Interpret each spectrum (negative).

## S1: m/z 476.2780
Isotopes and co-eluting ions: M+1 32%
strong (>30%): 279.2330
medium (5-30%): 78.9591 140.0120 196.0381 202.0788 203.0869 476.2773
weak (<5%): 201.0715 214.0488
LPE 18:2, C23H44NO7P, [M-H]-; lysophosphatidylethanolamine by its class-specific fragments. Eluted at 0.6 min. Collision energy 40.
Peak formulas, by exact mass: m/z 78.9591 O3P- | m/z 140.0120 C2H7NO4P- | m/z 196.0381 C5H11NO5P- | m/z 279.2330 C18H31O2- | m/z 476.2773 C23H43NO7P- (precursor)

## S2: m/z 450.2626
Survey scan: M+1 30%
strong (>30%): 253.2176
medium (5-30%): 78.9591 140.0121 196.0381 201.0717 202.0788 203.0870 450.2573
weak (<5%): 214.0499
LPE 16:1, C21H42NO7P, [M-H]-; lysophosphatidylethanolamine by its class-specific fragments. Double-bond position and branching are not determined. Eluted at 0.6 min. Collision energy 40.
Peak formulas, by exact mass: m/z 78.9591 O3P- | m/z 140.0121 C2H7NO4P- | m/z 196.0381 C5H11NO5P- | m/z 253.2176 C16H29O2-

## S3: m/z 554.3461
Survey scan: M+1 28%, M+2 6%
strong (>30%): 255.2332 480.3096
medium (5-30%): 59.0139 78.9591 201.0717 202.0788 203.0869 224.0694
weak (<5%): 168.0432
The ion is C26H53NO9P-. Likely class: Glycerophospholipids. Confidence 1.00. Eluted at 0.6 min. Collision energy 40.
Peak formulas, by exact mass: m/z 59.0139 C2H3O2- | m/z 78.9591 O3P- | m/z 224.0694 C7H15NO5P- | m/z 255.2332 C16H31O2- | m/z 480.3096 C23H47NO7P- loss of C3H6O2

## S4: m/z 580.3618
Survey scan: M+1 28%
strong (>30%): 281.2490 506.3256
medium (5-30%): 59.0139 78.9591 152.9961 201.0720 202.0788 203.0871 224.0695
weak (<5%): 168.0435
The ion is C28H55NO9P-. Likely class: Glycerophospholipids. Confidence 0.99. Eluted at 0.6 min. Collision energy 40.
Peak formulas, by exact mass: m/z 59.0139 C2H3O2- | m/z 78.9591 O3P- | m/z 152.9961 C3H6O5P- | m/z 224.0695 C7H15NO5P- | m/z 281.2490 C18H33O2- | m/z 506.3256 C25H49NO7P- loss of C3H6O2

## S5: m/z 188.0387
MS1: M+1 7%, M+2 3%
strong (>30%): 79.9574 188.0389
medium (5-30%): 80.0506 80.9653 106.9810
C7H10NO3S-; most likely C7H11NO3S as [M-H]-. No structure assigned. Confidence 0.99. Eluted at 0.6 min. Collision energy 40.
Peak formulas, by exact mass: m/z 80.0506 C5H6N- | m/z 80.9653 HO3S- | m/z 106.9810 C2H3O3S- loss of C5H7N | m/z 188.0389 C7H10NO3S- (precursor)
Structure candidates for C7H11NO3S [M-H]-, most likely first: O=S(=O)(O)CCN1C=CC=CC1 (23%) | none of these (77%)

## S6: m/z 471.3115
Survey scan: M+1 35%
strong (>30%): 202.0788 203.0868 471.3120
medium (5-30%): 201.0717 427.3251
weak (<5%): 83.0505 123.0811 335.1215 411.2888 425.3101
C29H43O5-; most likely C29H44O5 as [M-H]-. No structure assigned. Confidence 0.95. Eluted at 0.6 min. Collision energy 40.
Structure candidates for C29H44O5 [M-H]-, most likely first: CC(=O)C1CCC2(C(=O)O)CCC3(C)C(CCC4C5(C)CCC(=O)C(C)(C)C5C(O)CC43C)C12 (6%) | Camphoratin B, C=C(CCC(C)C1CCC2C3=C(C(=O)CC21C)C1(C)CCC(O)C(C)C1CC3O)C(C)C(=O)O (4%) | none of these (90%)

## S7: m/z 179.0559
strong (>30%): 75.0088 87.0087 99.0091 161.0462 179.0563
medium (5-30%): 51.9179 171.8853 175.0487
C6H11O6-; most likely C6H12O6 as [M-H]-. No structure assigned. Confidence 0.90. Eluted at 0.6 min. Collision energy 30.
Peak formulas, by exact mass: m/z 75.0088 C2H3O3- | m/z 87.0087 C3H3O3- loss of C3H8O3 | m/z 99.0091 C4H3O3- loss of C2H8O3 | m/z 161.0462 C6H9O5- loss of H2O | m/z 179.0563 C6H11O6- (precursor)
Structure candidates for C6H12O6 [M-H]-, most likely first: 2,3,4,5-tetrahydroxyhexanoic acid, CC(O)C(O)C(O)C(O)C(=O)O (25%) | myo-Inositol, OC1C(O)C(O)C(O)C(O)C1O (20%) | none of these (55%)

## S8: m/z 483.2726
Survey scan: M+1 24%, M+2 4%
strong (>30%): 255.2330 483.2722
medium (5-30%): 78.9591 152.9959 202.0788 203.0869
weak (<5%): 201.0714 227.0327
LPG 16:0, C22H45O9P, [M-H]-; lysophosphatidylglycerol by its class-specific fragments. Branching and the place of the chain on the backbone are not determined. Eluted at 0.6 min. Collision energy 40.
Peak formulas, by exact mass: m/z 78.9591 O3P- | m/z 152.9959 C3H6O5P- | m/z 227.0327 C6H12O7P- | m/z 255.2330 C16H31O2- | m/z 483.2722 C22H44O9P- (precursor)

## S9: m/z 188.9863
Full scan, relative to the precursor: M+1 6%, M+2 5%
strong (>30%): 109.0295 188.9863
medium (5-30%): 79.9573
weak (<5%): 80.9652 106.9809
C6H5O5S-; most likely C6H6O5S as [M-H]-. No structure assigned. Confidence 1.00. Eluted at 0.6 min. Collision energy 40.
Peak formulas, by exact mass: m/z 109.0295 C6H5O2- loss of SO3 | m/z 188.9863 C6H5O5S- (precursor)
Structure candidates for C6H6O5S [M-H]-, most likely first: Pyrocatechol sulfate, O=S(=O)(O)Oc1ccccc1O (33%) | Quinol sulfate, O=S(=O)(O)Oc1ccc(O)cc1 (5%) | none of these (62%)

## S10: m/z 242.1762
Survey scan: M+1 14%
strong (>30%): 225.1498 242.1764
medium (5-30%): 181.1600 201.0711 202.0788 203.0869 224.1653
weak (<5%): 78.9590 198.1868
C13H24NO3-; most likely C13H25NO3 as [M-H]-. No structure assigned. Likely class: Fatty Acyls. Confidence 0.99. Eluted at 0.6 min. Collision energy 40.
Peak formulas, by exact mass: m/z 181.1600 C12H21O- loss of CH3NO2 | m/z 224.1653 C13H22NO2- loss of H2O | m/z 225.1498 C13H21O3- loss of NH3 | m/z 242.1764 C13H24NO3- (precursor)
Structure candidates for C13H25NO3 [M-H]-, most likely first: 13-amino-13-oxotridecanoic acid, NC(=O)CCCCCCCCCCCC(=O)O (in silico) (18%) | none of these (82%)

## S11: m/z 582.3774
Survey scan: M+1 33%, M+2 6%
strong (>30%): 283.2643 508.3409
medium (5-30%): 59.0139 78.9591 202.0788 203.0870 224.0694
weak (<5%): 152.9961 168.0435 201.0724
Tentative: LPC 18:0 (C26H54NO7P, [M+CH3COO]-). Class: lysophosphatidylcholine. Eluted at 0.7 min. Collision energy 40.
Peak formulas, by exact mass: m/z 78.9591 O3P- | m/z 152.9961 C3H6O5P- | m/z 168.0435 C4H11NO4P- | m/z 224.0694 C7H15NO5P- | m/z 283.2643 C18H35O2- | m/z 508.3409 C25H51NO7P- loss of C3H6O2

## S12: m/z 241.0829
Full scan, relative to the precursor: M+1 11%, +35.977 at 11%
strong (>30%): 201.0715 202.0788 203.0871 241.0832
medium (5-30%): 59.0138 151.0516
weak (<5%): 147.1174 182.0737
No annotation. Eluted at 0.7 min. Collision energy 40.

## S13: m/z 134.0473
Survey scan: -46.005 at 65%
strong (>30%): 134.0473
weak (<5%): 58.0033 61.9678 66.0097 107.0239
The ion is C5H4N5-. Confidence 1.00. Eluted at 0.8 min. Collision energy 10.

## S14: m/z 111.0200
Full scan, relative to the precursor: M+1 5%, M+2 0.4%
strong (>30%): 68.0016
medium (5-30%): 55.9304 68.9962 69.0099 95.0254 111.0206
The ion is C4H3N2O2-. Confidence 1.00. Eluted at 0.8 min. Collision energy 40.
Peak formulas, by exact mass: m/z 68.0016 C2N2O-• | m/z 69.0099 C2HN2O- loss of C2H2O | m/z 111.0206 C4H3N2O2- (precursor)

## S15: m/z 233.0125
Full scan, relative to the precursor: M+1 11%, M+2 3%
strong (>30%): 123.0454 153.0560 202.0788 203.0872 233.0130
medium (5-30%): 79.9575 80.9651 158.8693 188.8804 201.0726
C8H9O6S-; most likely C8H10O6S as [M-H]-. No structure assigned. Likely class: Organic sulfuric acids and derivatives. Confidence 0.99. Eluted at 0.9 min. Collision energy 40.
Peak formulas, by exact mass: m/z 80.9651 HO3S- | m/z 123.0454 C7H7O2- | m/z 153.0560 C8H9O3- loss of SO3 | m/z 233.0130 C8H9O6S- (precursor)
Structure candidates for C8H10O6S [M-H]-, most likely first: Hydroxy Tyrosol 4-Sulfate, O=S(=O)(O)Oc1ccc(CCO)cc1O (8%) | Hydroxytyrosol 3'-sulfate, O=S(=O)(O)Oc1cc(CCO)ccc1O (7%) | none of these (85%)

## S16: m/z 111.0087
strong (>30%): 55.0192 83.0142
C5H3O3-; most likely C5H4O3 as [M-H]-. No structure assigned. Confidence 0.98. Eluted at 0.9 min. Collision energy 30.
Peak formulas, by exact mass: m/z 55.0192 C3H3O- loss of C2O2 | m/z 83.0142 C4H3O2- loss of CO
Structure candidates for C5H4O3 [M-H]-, most likely first: 3-hydroxy-2H-pyran-2-one, O=c1occcc1O (13%) | 2-hydroxyfuran-3-carbaldehyde, O=Cc1ccoc1O (6%) | 5-hydroxyfuran-2-carbaldehyde, O=Cc1ccc(O)o1 (6%) | 3-hydroxyfuran-2-carbaldehyde, O=Cc1occc1O (4%) | 5-hydroxycyclopent-3-ene-1,2-dione, O=C1C=CC(O)C1=O (in silico) (4%) | none of these (67%)

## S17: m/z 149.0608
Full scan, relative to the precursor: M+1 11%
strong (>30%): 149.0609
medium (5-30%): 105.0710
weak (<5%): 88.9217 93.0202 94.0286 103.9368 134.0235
C9H9O2-; most likely C9H10O2 as [M-H]-. No structure assigned. Confidence 0.96. Eluted at 1.0 min. Collision energy 40.
Peak formulas, by exact mass: m/z 105.0710 C8H9- loss of CO2 | m/z 149.0609 C9H9O2- (precursor)
Structure candidates for C9H10O2 [M-H]-, most likely first: 2,4-dimethylbenzoic acid, Cc1ccc(C(=O)O)c(C)c1 (14%) | Hydratropic acid, CC(C(=O)O)c1ccccc1 (7%) | 3,4-Dimethylbenzoic acid, Cc1ccc(C(=O)O)cc1C (5%) | none of these (74%)

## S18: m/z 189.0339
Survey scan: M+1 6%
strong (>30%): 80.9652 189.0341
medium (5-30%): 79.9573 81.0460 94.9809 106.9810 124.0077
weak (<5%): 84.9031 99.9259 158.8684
C6H9N2O3S-; most likely C6H10N2O3S as [M-H]-. No structure assigned. Confidence 0.98. Eluted at 1.0 min. Collision energy 40.
Peak formulas, by exact mass: m/z 80.9652 HO3S- | m/z 81.0460 C4H5N2- | m/z 94.9809 CH3O3S- loss of C5H6N2 | m/z 106.9810 C2H3O3S- loss of C4H6N2 | m/z 124.0077 C2H6NO3S- loss of C4H3N | m/z 189.0341 C6H9N2O3S- (precursor)

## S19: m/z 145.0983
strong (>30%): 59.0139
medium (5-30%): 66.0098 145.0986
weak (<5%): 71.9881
The ion is C6H13N2O2-. Confidence 0.98. Eluted at 1.1 min. Collision energy 30.
Peak formulas, by exact mass: m/z 59.0139 C2H3O2- loss of C4H10N2 | m/z 145.0986 C6H13N2O2- (precursor)

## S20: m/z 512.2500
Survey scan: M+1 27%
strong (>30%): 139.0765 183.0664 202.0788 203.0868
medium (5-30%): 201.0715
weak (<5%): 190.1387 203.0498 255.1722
Best formula C25H39NO10 as [M-H]-; not identified further. Eluted at 1.1 min. Collision energy 40.
Peak formulas, by exact mass: m/z 139.0765 C8H11O2- | m/z 183.0664 C9H11O4-

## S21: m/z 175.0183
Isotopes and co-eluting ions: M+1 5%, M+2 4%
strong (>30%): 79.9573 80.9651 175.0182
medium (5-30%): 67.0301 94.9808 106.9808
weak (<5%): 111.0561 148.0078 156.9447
C5H7N2O3S-; most likely C5H8N2O3S as [M-H]-. No structure assigned. Confidence 1.00. Eluted at 1.2 min. Collision energy 40.
Peak formulas, by exact mass: m/z 67.0301 C3H3N2- | m/z 80.9651 HO3S- loss of C5H6N2 | m/z 94.9808 CH3O3S- loss of C4H4N2 | m/z 106.9808 C2H3O3S- loss of C3H4N2 | m/z 175.0182 C5H7N2O3S- (precursor)
Structure candidates, most likely first: 2-(1H-imidazol-3-ium-3-yl)ethanesulfonic acid, O=S(=O)(O)CC[n+]1cc[nH]c1 as [M-H]- (6%) | O=S(=O)(O)CCn1cccn1 as [M-H]- (in silico) (6%) | none of these (88%)

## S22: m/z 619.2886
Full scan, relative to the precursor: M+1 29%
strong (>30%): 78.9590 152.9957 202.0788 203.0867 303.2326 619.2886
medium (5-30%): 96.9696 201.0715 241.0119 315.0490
LPI 20:4, C29H49O12P, [M-H]-; lysophosphatidylinositol by its class-specific fragments. The chain is known only by its carbons and double bonds. Eluted at 1.2 min. Collision energy 40.
Peak formulas, by exact mass: m/z 78.9590 O3P- | m/z 96.9696 H2O4P- | m/z 152.9957 C3H6O5P- | m/z 241.0119 C6H10O8P- | m/z 303.2326 C20H31O2- | m/z 315.0490 C9H16O10P- | m/z 619.2886 C29H48O12P- (precursor)

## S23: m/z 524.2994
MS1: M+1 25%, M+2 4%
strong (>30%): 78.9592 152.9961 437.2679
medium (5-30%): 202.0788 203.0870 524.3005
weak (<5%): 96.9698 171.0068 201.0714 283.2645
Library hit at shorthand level: LPS 18:0 | C24H48NO9P | [M-H]-. The spectrum gives chain length, not branching or attachment site. Class: lysophosphatidylserine. Eluted at 1.2 min. Collision energy 40.
Peak formulas, by exact mass: m/z 78.9592 O3P- | m/z 152.9961 C3H6O5P- | m/z 171.0068 C3H8O6P- | m/z 283.2645 C18H35O2- | m/z 437.2679 C21H42O7P- loss of C3H5NO2 | m/z 524.3005 C24H47NO9P- (precursor)

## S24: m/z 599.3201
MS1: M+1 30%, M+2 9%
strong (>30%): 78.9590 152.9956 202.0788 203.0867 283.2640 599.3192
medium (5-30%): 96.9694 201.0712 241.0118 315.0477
LPI 18:0, C27H53O12P, [M-H]-; lysophosphatidylinositol by its class-specific fragments. The spectrum gives chain length, not branching or attachment site. Eluted at 1.2 min. Collision energy 40.
Peak formulas, by exact mass: m/z 78.9590 O3P- | m/z 96.9694 H2O4P- | m/z 152.9956 C3H6O5P- | m/z 241.0118 C6H10O8P- | m/z 283.2640 C18H35O2- | m/z 599.3192 C27H52O12P- (precursor)

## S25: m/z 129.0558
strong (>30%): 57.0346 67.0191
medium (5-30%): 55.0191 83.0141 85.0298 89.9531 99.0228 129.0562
The ion is C6H9O3-. Confidence 1.00. Eluted at 1.3 min. Collision energy 30.
Peak formulas, by exact mass: m/z 55.0191 C3H3O- loss of C3H6O2 | m/z 57.0346 C3H5O- loss of C3H4O2 | m/z 67.0191 C4H3O- loss of C2H6O2 | m/z 83.0141 C4H3O2- loss of C2H6O | m/z 85.0298 C4H5O2- loss of C2H4O | m/z 129.0562 C6H9O3- (precursor)

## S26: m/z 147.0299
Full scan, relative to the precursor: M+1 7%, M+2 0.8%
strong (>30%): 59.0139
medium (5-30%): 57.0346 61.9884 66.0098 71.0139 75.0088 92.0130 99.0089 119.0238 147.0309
The ion is C5H7O5-. Confidence 0.95. Eluted at 1.3 min. Collision energy 40.
Peak formulas, by exact mass: m/z 57.0346 C3H5O- loss of C2H2O4 | m/z 59.0139 C2H3O2- loss of C3H4O3 | m/z 71.0139 C3H3O2- loss of C2H4O3 | m/z 75.0088 C2H3O3- loss of C3H4O2 | m/z 99.0089 C4H3O3- loss of CH4O2 | m/z 147.0309 C5H7O5- (precursor)

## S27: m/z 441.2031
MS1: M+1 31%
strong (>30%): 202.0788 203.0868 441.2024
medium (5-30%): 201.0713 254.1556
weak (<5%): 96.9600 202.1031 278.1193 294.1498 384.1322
Best formula C24H30N2O6 as [M-H]-; not identified further. Eluted at 1.3 min. Collision energy 40.
Peak formulas, by exact mass: m/z 254.1556 C17H20NO- | m/z 278.1193 C18H16NO2- | m/z 294.1498 C19H20NO2- | m/z 441.2024 C24H29N2O6- (precursor)

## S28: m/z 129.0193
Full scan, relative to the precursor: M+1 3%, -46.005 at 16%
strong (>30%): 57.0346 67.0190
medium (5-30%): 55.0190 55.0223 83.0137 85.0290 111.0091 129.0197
The ion is C5H5O4-. Confidence 1.00. Eluted at 1.3 min. Collision energy 50.
Peak formulas, by exact mass: m/z 55.0190 C3H3O- loss of C2H2O3 | m/z 57.0346 C3H5O- loss of C2O3 | m/z 67.0190 C4H3O- loss of CH2O3 | m/z 83.0137 C4H3O2- loss of CH2O2 | m/z 85.0290 C4H5O2- loss of CO2 | m/z 111.0091 C5H3O3- loss of H2O | m/z 129.0197 C5H5O4- (precursor)

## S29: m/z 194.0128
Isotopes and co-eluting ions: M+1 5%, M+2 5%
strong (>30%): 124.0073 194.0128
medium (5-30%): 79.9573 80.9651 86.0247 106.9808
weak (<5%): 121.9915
C5H8NO5S-; most likely C5H9NO5S as [M-H]-. No structure assigned. Likely class: Organic sulfonic acids and derivatives. Confidence 0.93. Eluted at 1.4 min. Collision energy 40.
Peak formulas, by exact mass: m/z 80.9651 HO3S- | m/z 86.0247 C3H4NO2- | m/z 106.9808 C2H3O3S- loss of C3H5NO2 | m/z 121.9915 C2H4NO3S- loss of C3H4O2 | m/z 124.0073 C2H6NO3S- loss of C3H2O2 | m/z 194.0128 C5H8NO5S- (precursor)
Structure candidates for C5H9NO5S [M-H]-, most likely first: 2-(2-oxopropanoylamino)ethanesulfonic acid, CC(=O)C(=O)NCCS(=O)(=O)O (in silico) (22%) | none of these (78%)

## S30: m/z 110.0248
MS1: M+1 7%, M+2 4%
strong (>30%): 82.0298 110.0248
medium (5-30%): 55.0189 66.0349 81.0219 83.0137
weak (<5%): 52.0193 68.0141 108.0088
The ion is C5H4NO2-. May be an in-source fragment. Confidence 1.00. Eluted at 1.4 min. Collision energy 40.
Peak formulas, by exact mass: m/z 55.0189 C3H3O- loss of C2HNO | m/z 66.0349 C4H4N- loss of CO2 | m/z 82.0298 C4H4NO- loss of CO | m/z 83.0137 C4H3O2- loss of HCN | m/z 110.0248 C5H4NO2- (precursor)

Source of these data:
MS platform: Thermo Orbitrap Exploris 120
Run type: pooled QC
Run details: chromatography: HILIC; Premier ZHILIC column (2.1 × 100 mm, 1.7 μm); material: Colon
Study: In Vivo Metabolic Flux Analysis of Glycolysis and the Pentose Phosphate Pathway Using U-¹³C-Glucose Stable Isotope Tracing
